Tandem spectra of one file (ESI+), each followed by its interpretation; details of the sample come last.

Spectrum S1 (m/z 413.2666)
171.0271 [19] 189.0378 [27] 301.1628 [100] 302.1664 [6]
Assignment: No confident match or formula.

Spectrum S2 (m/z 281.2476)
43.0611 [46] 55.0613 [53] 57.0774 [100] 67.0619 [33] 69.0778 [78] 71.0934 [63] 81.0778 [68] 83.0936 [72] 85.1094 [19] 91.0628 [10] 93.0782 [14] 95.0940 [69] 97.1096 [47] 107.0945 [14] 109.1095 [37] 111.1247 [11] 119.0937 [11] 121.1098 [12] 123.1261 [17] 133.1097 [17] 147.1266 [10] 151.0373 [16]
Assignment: Unassigned.

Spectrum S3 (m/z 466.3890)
67.0548 [13](C5H7+) 69.0692 [8](C5H9+) 81.0697 [14](C6H9+) 83.0855 [7](C6H11+) 95.0850 [10](C7H11+) 97.1008 [10](C7H13+) 109.1008 [12](C8H13+) 123.1162 [17](C9H15+) 137.1316 [7](C10H17+) 175.1475 [7](C13H19+) 277.2169 [7] 279.2315 [13](C18H31O2+) 315.2327 [7] 385.3445 [8] 387.3253 [9](C26H43O2+) 389.3408 [55](C26H45O2+) 395.3297 [17](C28H43O+) 403.3557 [37](C27H47O2+) 413.3411 [100](C28H45O2+) 414.3445 [10] 431.3524 [30](C28H47O3+) 449.3589 [14]
Assignment: Composition C28H52NO4+; not identified further. Confidence 1.00.

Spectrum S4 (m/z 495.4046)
57.0703 [35](C4H9+) 69.0700 [25](C5H9+) 71.0860 [19](C5H11+) 81.0700 [25](C6H9+) 83.0857 [42](C6H11+) 85.0283 [44](C4H5O2+) 85.1014 [21](C6H13+) 95.0856 [25](C7H11+) 97.1012 [52](C7H13+) 104.1072 [15] 109.1009 [23](C8H13+) 111.1162 [32](C8H15+) 135.1157 [15] 179.1428 [15](C12H19O+) 184.0723 [18](C9H12O4+•) 317.2462 [36] 417.3724 [33](C28H49O2+) 431.3874 [24](C29H51O2+) 441.3719 [100](C30H49O2+) 442.3734 [15] 459.3833 [67](C30H51O3+) 477.3942 [46](C30H53O4+)
Assignment: Best ion formula, uncertain: C30H55O5+. Confidence 0.79.

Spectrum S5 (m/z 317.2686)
55.0542 [69](C4H7+) 57.0698 [100](C4H9+) 67.0543 [35](C5H7+) 69.0703 [44](C5H9+) 71.0851 [45](C5H11+) 78.9842 [19] 81.0696 [74](C6H9+) 83.0848 [56](C6H11+) 95.0858 [62](C7H11+) 97.0992 [26] 98.1032 [20] 109.1011 [23](C8H13+) 111.0798 [23](C7H11O+) 111.1164 [17](C8H15+) 119.0857 [23](C9H11+) 121.1020 [18](C9H13+) 123.1186 [21] 125.0948 [26] 135.1160 [27](C10H15+) 147.1159 [34](C11H15+) 258.9505 [19] 295.0699 [22]
Assignment: Ion C18H37O4+, likely [M+H]+ of C18H36O4; structure open. Confidence 1.00.
Ranked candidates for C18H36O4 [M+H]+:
  9,10-Dihydroxystearic acid, CCCCCCCCC(O)C(O)CCCCCCCC(=O)O (0.20)
  other (0.80)

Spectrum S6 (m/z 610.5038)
81.0701 [24](C6H9+) 95.0854 [15](C7H11+) 121.1002 [11](C9H13+) 123.1163 [11](C9H15+) 139.1112 [12](C9H15O+) 185.1168 [37](C10H17O3+) 277.2166 [14](C18H29O2+) 279.2315 [100](C18H31O2+) 305.2473 [13](C20H33O2+) 373.3466 [17](C26H45O+) 389.3411 [40](C26H45O2+) 391.3554 [10](C26H47O2+) 401.3402 [10] 403.3568 [23](C27H47O2+) 435.3461 [46](C27H47O4+) 463.3394 [10] 521.4338 [11](C36H57O2+) 539.4467 [20](C36H59O3+) 557.4562 [98](C36H61O4+) 558.4609 [18] 575.4658 [97](C36H63O5+) 576.4691 [15]
Assignment: Ion C36H68NO6+, likely [M+NH4]+ of C36H64O6; structure open. Confidence 0.97.

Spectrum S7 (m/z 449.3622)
67.0542 [12](C5H7+) 69.0703 [14](C5H9+) 81.0698 [15](C6H9+) 93.0692 [11](C7H9+) 95.0850 [17](C7H11+) 97.1014 [11](C7H13+) 109.1015 [16](C8H13+) 119.0835 [11] 123.1163 [18](C9H15+) 137.1324 [8](C10H17+) 149.1332 [8](C11H17+) 187.1465 [9] 279.2338 [9] 301.2515 [12](C21H33O+) 387.3259 [13](C26H43O2+) 389.3403 [74](C26H45O2+) 395.3287 [23] 403.3563 [56](C27H47O2+) 413.3407 [100](C28H45O2+) 414.3453 [15] 431.3502 [68](C28H47O3+) 449.3610 [41](precursor)
Assignment: Composition C28H49O4+; not identified further. Confidence 0.97.

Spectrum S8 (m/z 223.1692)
41.0386 [8](C3H5+) 55.0180 [11](C3H3O+) 55.0543 [13](C4H7+) 57.0701 [6](C4H9+) 67.0545 [39](C5H7+) 69.0702 [10](C5H9+) 79.0544 [53](C6H7+) 81.0698 [27](C6H9+) 91.0542 [14](C7H7+) 93.0699 [100](C7H9+) 95.0860 [18](C7H11+) 105.0700 [7](C8H9+) 107.0852 [48](C8H11+) 109.1012 [11](C8H13+) 117.0685 [5] 121.0642 [5] 121.1009 [35](C9H13+) 131.0853 [11] 135.0802 [14](C9H11O+) 135.1165 [6](C10H15+) 149.0952 [11](C10H13O+) 163.1486 [29](C12H19+)
Assignment: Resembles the [M+H]+ spectrum of FA 18:4 (m/z 277.2162); the precursor differs by -C4H6. 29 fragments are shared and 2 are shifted. Likely C14H22O2, observed as [M+H]+. The scaffold is a hypothesis.

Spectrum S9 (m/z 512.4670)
46.0656 [2](C2H8N+) 57.0700 [1] 60.0812 [7](C3H10N+) 85.0285 [35](C4H5O2+) 86.0319 [1] 95.0843 [1] 97.1012 [1] 123.1162 [1] 144.1028 [1] 431.3893 [1] 453.3932 [7](C28H53O4+) 459.3813 [1] 512.4671 [100](precursor)
Assignment: acylcarnitine; CAR 24:0; C31H61NO4; [M+H]+. Branching and the place of the chain on the backbone are not determined.

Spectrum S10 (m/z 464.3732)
81.0695 [15](C6H9+) 83.0855 [8](C6H11+) 93.0699 [18](C7H9+) 95.0854 [14](C7H11+) 105.0692 [10](C8H9+) 107.0853 [14](C8H11+) 109.1008 [21](C8H13+) 121.1006 [12](C9H13+) 123.1162 [8](C9H15+) 135.0800 [18](C9H11O+) 149.0960 [19](C10H13O+) 153.0902 [21](C9H13O2+) 161.1329 [8](C12H17+) 163.1475 [52](C12H19+) 167.1061 [16](C10H15O2+) 187.1475 [32](C14H19+) 205.1580 [64](C14H21O+) 223.1688 [100](C14H23O2+) 387.3253 [10](C26H43O2+) 411.3249 [18](C28H43O2+) 429.3321 [13] 447.3461 [17](C28H47O4+)
Assignment: Best ion formula, uncertain: C28H50NO4+. Confidence 0.89.

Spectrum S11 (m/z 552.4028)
60.0811 [2] 86.0962 [6](C5H12N+) 104.1071 [89](C5H14NO+) 124.9997 [2] 184.0733 [78](C5H15NO4P+) 258.1100 [2] 534.3902 [15](C28H57NO6P+) 535.3934 [2] 552.4023 [100](precursor)
Assignment: Fragments are those of a lysophosphatidylcholine. Mass fits LPC 20:0, C28H58NO7P, as [M+H]+.

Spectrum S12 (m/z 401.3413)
57.0703 [14] 71.0857 [16](C5H11+) 81.0696 [9](C6H9+) 95.0857 [21](C7H11+) 97.0649 [65](C6H9O+) 97.1013 [10] 109.0642 [9] 109.1012 [8](C8H13+) 121.0646 [10](C8H9O+) 125.0600 [8](C7H9O2+) 149.0957 [11](C10H13O+) 161.1314 [9] 177.1275 [62](C12H17O+) 207.2109 [12](C15H27+) 215.1436 [8] 229.1591 [8](C16H21O+) 257.1907 [13](C18H25O+) 271.2057 [11](C19H27O+) 365.3198 [23](C27H41+) 383.3303 [100](C27H43O+) 384.3342 [8] 401.3411 [75](precursor)
Assignment: C27H44O2, [M+H]+: 7-alpha-hydroxy-4-cholesten-3-one or an isomer (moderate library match). CC(C)CCCC(C)C1CCC2C3C(O)CC4=CC(=O)CCC4(C)C3CCC12C Alternative with the same formula: 7alpha-Hydroxy-4-cholesten-3-one (CC(C)CCCC(C)C1CCC2C3C(O)C=C4CC(=O)CCC4(C)C3CCC12C).

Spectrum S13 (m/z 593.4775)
67.0544 [14](C5H7+) 81.0697 [36](C6H9+) 95.0854 [30](C7H11+) 109.1008 [16](C8H13+) 121.1008 [14](C9H13+) 123.1163 [24](C9H15+) 137.1321 [17](C10H17+) 139.1116 [24](C9H15O+) 185.1178 [24](C10H17O3+) 277.2150 [17](C18H29O2+) 279.2310 [81](C18H31O2+) 293.2474 [15](C19H33O2+) 295.2253 [12] 389.3405 [48](C26H45O2+) 401.3409 [12](C27H45O2+) 403.3557 [27](C27H47O2+) 435.3471 [32](C27H47O4+) 521.4337 [13](C36H57O2+) 539.4443 [16](C36H59O3+) 557.4544 [100](C36H61O4+) 558.4583 [14] 575.4650 [64](C36H63O5+)
Assignment: Best ion formula, uncertain: C36H65O6+. Confidence 0.74.

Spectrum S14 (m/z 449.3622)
57.0711 [10] 67.0546 [10](C5H7+) 69.0701 [17](C5H9+) 81.0698 [18](C6H9+) 83.0851 [12](C6H11+) 93.0693 [10](C7H9+) 95.0857 [25](C7H11+) 109.1004 [26](C8H13+) 123.1167 [10](C9H15+) 133.1000 [9] 145.1013 [12](C11H13+) 151.1490 [9] 209.1519 [11] 279.2315 [16](C18H31O2+) 319.2650 [14] 389.3414 [34](C26H45O2+) 395.3298 [20](C28H43O+) 403.3568 [49](C27H47O2+) 413.3410 [100](C28H45O2+) 414.3423 [15] 431.3520 [50](C28H47O3+) 449.3619 [46](precursor)
Assignment: Composition C28H49O4+; not identified further. Confidence 1.00.

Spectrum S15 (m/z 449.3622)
67.0546 [7](C5H7+) 69.0696 [7](C5H9+) 81.0700 [16](C6H9+) 83.0858 [5](C6H11+) 95.0853 [18](C7H11+) 97.1008 [7](C7H13+) 109.1010 [6](C8H13+) 119.0855 [6](C9H11+) 123.1163 [6](C9H15+) 173.1331 [6](C13H17+) 181.1220 [6](C11H17O2+) 305.2473 [13](C20H33O2+) 385.3424 [8] 387.3254 [12](C26H43O2+) 389.3406 [86](C26H45O2+) 390.3440 [8] 395.3301 [17](C28H43O+) 403.3569 [47](C27H47O2+) 413.3411 [100](C28H45O2+) 414.3441 [15] 431.3516 [50](C28H47O3+) 449.3612 [28](precursor)
Assignment: Composition C28H49O4+; not identified further. Confidence 0.95.

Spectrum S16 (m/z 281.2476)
41.0390 [7](C3H5+) 43.0547 [41](C3H7+) 55.0544 [50](C4H7+) 57.0703 [100](C4H9+) 67.0544 [32](C5H7+) 69.0701 [60](C5H9+) 71.0858 [82](C5H11+) 79.0545 [10](C6H7+) 81.0701 [57](C6H9+) 83.0856 [47](C6H11+) 85.1015 [19](C6H13+) 91.0540 [10](C7H7+) 93.0701 [13](C7H9+) 95.0857 [50](C7H11+) 97.1013 [26](C7H13+) 105.0703 [8](C8H9+) 107.0857 [12](C8H11+) 109.1011 [30](C8H13+) 119.0851 [8](C9H11+) 121.1016 [7](C9H13+) 123.1171 [13](C9H15+) 133.1011 [9](C10H13+)
Assignment: Composition C18H33O2+; not identified further. Likely class: Fatty Acyls. Confidence 1.00.

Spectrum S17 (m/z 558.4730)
57.0700 [4](C4H9+) 69.0699 [5](C5H9+) 71.0855 [3] 81.0696 [4](C6H9+) 83.0854 [10](C6H11+) 95.0850 [5](C7H11+) 97.1008 [12](C7H13+) 109.1008 [4] 111.1164 [8](C8H15+) 123.1163 [3] 125.1322 [5](C9H17+) 155.1431 [5](C10H19O+) 165.1270 [4](C11H17O+) 179.1431 [3] 189.1635 [3] 193.1578 [4] 207.1741 [5](C14H23O+) 245.2257 [15](C18H29+) 253.2526 [4] 263.2366 [30](C18H31O+) 281.2474 [100](C18H33O2+) 282.2500 [10]
Assignment: Ion C32H64NO6+, likely [M+NH4]+ of C32H60O6; structure open. Confidence 0.79.

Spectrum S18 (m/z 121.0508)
43.0291 [2] 51.0230 [1] 52.0187 [5](C3H2N+) 55.0537 [2] 67.0292 [25](C3H3N2+) 67.0544 [3] 77.0383 [8] 79.0546 [2] 91.0537 [3] 93.0686 [3] 94.0399 [64](C4H4N3+) 121.0507 [100](precursor)
Assignment: Putatively Purine (C5H4N4, [M+H]+): c1ncc2nc[nH]c2n1. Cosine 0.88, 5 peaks.

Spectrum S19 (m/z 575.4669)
67.0546 [18](C5H7+) 69.0702 [14](C5H9+) 81.0699 [28](C6H9+) 95.0855 [36](C7H11+) 109.1009 [21](C8H13+) 121.1001 [17](C9H13+) 123.1166 [18](C9H15+) 137.1325 [13](C10H17+) 139.1120 [29](C9H15O+) 185.1170 [37](C10H17O3+) 199.0211 [16] 277.2161 [11](C18H29O2+) 279.2314 [100](C18H31O2+) 305.2470 [14](C20H33O2+) 373.3452 [11](C26H45O+) 389.3409 [19](C26H45O2+) 435.3445 [14] 521.4334 [11](C36H57O2+) 539.4438 [22](C36H59O3+) 557.4545 [76](C36H61O4+) 558.4568 [11] 575.4649 [73](precursor)
Assignment: Best ion formula, uncertain: C36H63O5+. Another ion of the same compound would help confirm this. Confidence 0.72.

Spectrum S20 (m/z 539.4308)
57.0700 [10](C4H9+) 71.0851 [6](C5H11+) 81.0708 [8](C6H9+) 85.0286 [7](C4H5O2+) 87.0442 [7](C4H7O2+) 95.0852 [8](C7H11+) 97.1001 [9](C7H13+) 111.1172 [10](C8H15+) 115.0397 [6](C5H7O3+) 189.1636 [6](C14H21+) 221.1526 [7](C14H21O2+) 223.1688 [17](C14H23O2+) 263.2362 [10](C18H31O+) 279.2305 [9] 391.3567 [100](C26H47O2+) 392.3616 [24] 457.4010 [12] 467.3856 [7] 485.3977 [16](C32H53O3+) 503.4074 [21](C32H55O4+) 504.4100 [6] 521.4204 [14](C32H57O5+)
Assignment: Ion C32H59O6+, likely [M+H]+ of C32H58O6; structure open. Confidence 0.81.

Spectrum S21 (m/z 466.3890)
67.0545 [17](C5H7+) 69.0699 [8](C5H9+) 81.0701 [17](C6H9+) 83.0856 [12](C6H11+) 95.0854 [22](C7H11+) 109.1010 [10](C8H13+) 123.1165 [14](C9H15+) 137.1319 [10](C10H17+) 149.1319 [8](C11H17+) 163.1483 [8](C12H19+) 189.1629 [11](C14H21+) 209.1536 [7](C13H21O2+) 279.2315 [15](C18H31O2+) 305.2465 [7](C20H33O2+) 329.2461 [7] 389.3419 [22](C26H45O2+) 395.3300 [15](C28H43O+) 403.3557 [46](C27H47O2+) 413.3403 [100](C28H45O2+) 414.3432 [12] 431.3518 [46](C28H47O3+) 449.3622 [20](C28H49O4+)
Assignment: Composition C28H52NO4+; not identified further. Confidence 1.00.

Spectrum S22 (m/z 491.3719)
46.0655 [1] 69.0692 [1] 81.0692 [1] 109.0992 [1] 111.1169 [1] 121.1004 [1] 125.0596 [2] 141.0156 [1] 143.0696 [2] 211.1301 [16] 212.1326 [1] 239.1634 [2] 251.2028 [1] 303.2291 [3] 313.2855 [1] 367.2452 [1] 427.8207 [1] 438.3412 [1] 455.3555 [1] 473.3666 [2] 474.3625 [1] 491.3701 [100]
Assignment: No confident match or formula.

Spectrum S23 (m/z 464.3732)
69.0702 [7](C5H9+) 81.0696 [13](C6H9+) 93.0699 [21](C7H9+) 95.0856 [15](C7H11+) 107.0853 [15](C8H11+) 109.1012 [13](C8H13+) 121.1010 [11](C9H13+) 131.0856 [9](C10H11+) 133.1004 [6](C10H13+) 135.0803 [19](C9H11O+) 145.1012 [7](C11H13+) 149.0957 [20](C10H13O+) 153.0904 [22](C9H13O2+) 163.1481 [57](C12H19+) 167.1069 [22](C10H15O2+) 177.1637 [8](C13H21+) 187.1479 [35](C14H19+) 205.1583 [67](C14H21O+) 223.1688 [100](C14H23O2+) 411.3262 [12](C28H43O2+) 429.3358 [7](C28H45O3+) 447.3455 [14](C28H47O4+)
Assignment: Best ion formula, uncertain: C28H50NO4+. Confidence 0.50.

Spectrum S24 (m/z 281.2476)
41.0389 [10](C3H5+) 43.0547 [43](C3H7+) 55.0546 [49](C4H7+) 57.0702 [100](C4H9+) 67.0546 [36](C5H7+) 69.0700 [59](C5H9+) 71.0859 [73](C5H11+) 81.0699 [58](C6H9+) 83.0858 [46](C6H11+) 85.1014 [19](C6H13+) 91.0539 [9](C7H7+) 93.0701 [10](C7H9+) 95.0858 [55](C7H11+) 97.1011 [27](C7H13+) 107.0859 [14](C8H11+) 109.1010 [29](C8H13+) 111.1171 [8](C8H15+) 119.0852 [7](C9H11+) 123.1166 [13](C9H15+) 133.1008 [11](C10H13+) 147.1162 [7](C11H15+) 161.1326 [7]
Assignment: Composition C18H33O2+; not identified further. Likely class: Fatty Acyls. Confidence 1.00.

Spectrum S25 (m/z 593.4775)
67.0547 [25](C5H7+) 81.0700 [40](C6H9+) 95.0856 [45](C7H11+) 97.1012 [22](C7H13+) 109.1012 [17](C8H13+) 121.1006 [21](C9H13+) 123.1160 [38](C9H15+) 125.0961 [16](C8H13O+) 137.1322 [27](C10H17+) 139.1115 [38](C9H15O+) 185.1177 [76](C10H17O3+) 277.2157 [31](C18H29O2+) 279.2314 [100](C18H31O2+) 295.2265 [22](C18H31O3+) 373.3454 [17](C26H45O+) 389.3402 [46](C26H45O2+) 391.3575 [16](C26H47O2+) 403.3588 [23] 435.3479 [25](C27H47O4+) 557.4559 [87](C36H61O4+) 575.4661 [62](C36H63O5+) 593.4752 [19](precursor)
Assignment: Composition C36H65O6+; not identified further. Confidence 0.97.

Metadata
Organism or sample type: Homo sapiens
MS platform: 6545 Q-TOF LC/MS
Dose: 05 uL injection
Project: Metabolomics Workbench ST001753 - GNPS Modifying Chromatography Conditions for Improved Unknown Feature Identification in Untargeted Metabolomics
